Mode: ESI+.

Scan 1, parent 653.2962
m/z = 95.0859; h = 283; ion = C7H11+
m/z = 109.1014; h = 257; ion = C8H13+
m/z = 163.1480; h = 148
m/z = 181.1586; h = 149
m/z = 183.1741; h = 1017; ion = C12H23O+
m/z = 435.3825; h = 354
m/z = 453.3928; h = 495
m/z = 465.2276; h = 236
m/z = 480.2505; h = 413
m/z = 503.2425; h = 284
m/z = 535.2697; h = 1878
m/z = 561.2483; h = 302; ion = C34H33N4O4+ loss of C3H8O3
m/z = 579.2592; h = 4746; ion = C34H35N4O5+ loss of C3H6O2
m/z = 593.2751; h = 299; ion = C35H37N4O5+ loss of C2H4O2
m/z = 594.2824; h = 2071
m/z = 621.2698; h = 2428; ion = C36H37N4O6+ loss of CH4O
m/z = 653.2958; h = 9999; ion = C37H41N4O7+ precursor
Assignment: Likely formula C37H40N4O7 ([M+H]+, ion C37H41N4O7+). Likely class: Tetrapyrroles and derivatives. tR 489 s.
Possible structures for C37H40N4O7 [M+H]+ (probability): 0.30 C=Cc1c(C)c2cc3nc(c4c5nc(cc6[nH]c(cc1[nH]2)c(C)c6CC)C(C)=C5C(=O)OC4(OC)C(=O)OC)C(CCC(=O)OC)C3C; 0.24 C=Cc1c2[nH]c(c1C)C=C1N=C(C(=C(O)C(=O)OC)C3=NC(=CC4=NC(=C2)C(C)=C4CC)C(C)=C3C(=O)OC)C(CCC(=O)OC)C1C; 0.03 CCC1=C(C=O)c2cc3[nH]c(cc4nc(c5c6[nH]c(cc1n2)c(C)c6C(=O)C5(OC)C(=O)OC)C(CCC(=O)OC)C4C)c(C)c3CC (in silico); 0.43 none of these

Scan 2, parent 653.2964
m/z = 95.0858; h = 524; ion = C7H11+
m/z = 109.1013; h = 470; ion = C8H13+
m/z = 163.1479; h = 235; ion = C12H19+
m/z = 181.1584; h = 244; ion = C12H21O+
m/z = 183.1741; h = 1667; ion = C12H23O+
m/z = 199.1687; h = 239; ion = C12H23O2+
m/z = 237.2208; h = 146
m/z = 309.2774; h = 188
m/z = 310.2816; h = 289
m/z = 417.3715; h = 244
m/z = 435.3826; h = 654
m/z = 453.3927; h = 893
m/z = 465.2280; h = 204
m/z = 480.2518; h = 441; ion = C32H34NO3+
m/z = 503.2451; h = 214
m/z = 505.3457; h = 144
m/z = 535.2697; h = 1791
m/z = 561.2493; h = 330; ion = C34H33N4O4+ loss of C3H8O3
m/z = 579.2593; h = 4751; ion = C34H35N4O5+ loss of C3H6O2
m/z = 593.2764; h = 354; ion = C35H37N4O5+ loss of C2H4O2
m/z = 594.2824; h = 2106
m/z = 621.2700; h = 2468; ion = C36H37N4O6+ loss of CH4O
m/z = 653.2961; h = 9999; ion = C37H41N4O7+ precursor
Assignment: Likely formula C37H40N4O7 ([M+H]+, ion C37H41N4O7+). Likely class: Tetrapyrroles and derivatives. tR 491 s.

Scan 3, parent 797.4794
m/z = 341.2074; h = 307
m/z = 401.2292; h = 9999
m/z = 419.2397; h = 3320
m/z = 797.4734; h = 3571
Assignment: Unassigned. tR 491 s.

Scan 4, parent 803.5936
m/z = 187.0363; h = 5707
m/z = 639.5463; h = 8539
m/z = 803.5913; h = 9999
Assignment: Not annotated. tR 492 s.

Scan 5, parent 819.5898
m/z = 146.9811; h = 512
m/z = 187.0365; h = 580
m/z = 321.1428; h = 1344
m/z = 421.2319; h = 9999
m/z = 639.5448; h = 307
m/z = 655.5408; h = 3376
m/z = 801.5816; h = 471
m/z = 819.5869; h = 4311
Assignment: No annotation. tR 493 s.

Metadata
Organism or sample type: Thymus praecox
Mass spectrometer: Orbitrap Fusion
Study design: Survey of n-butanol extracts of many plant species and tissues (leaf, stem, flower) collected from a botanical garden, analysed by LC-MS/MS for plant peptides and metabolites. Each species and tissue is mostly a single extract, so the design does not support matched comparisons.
Setting: botanical garden, adult live plants
Material: flower
Data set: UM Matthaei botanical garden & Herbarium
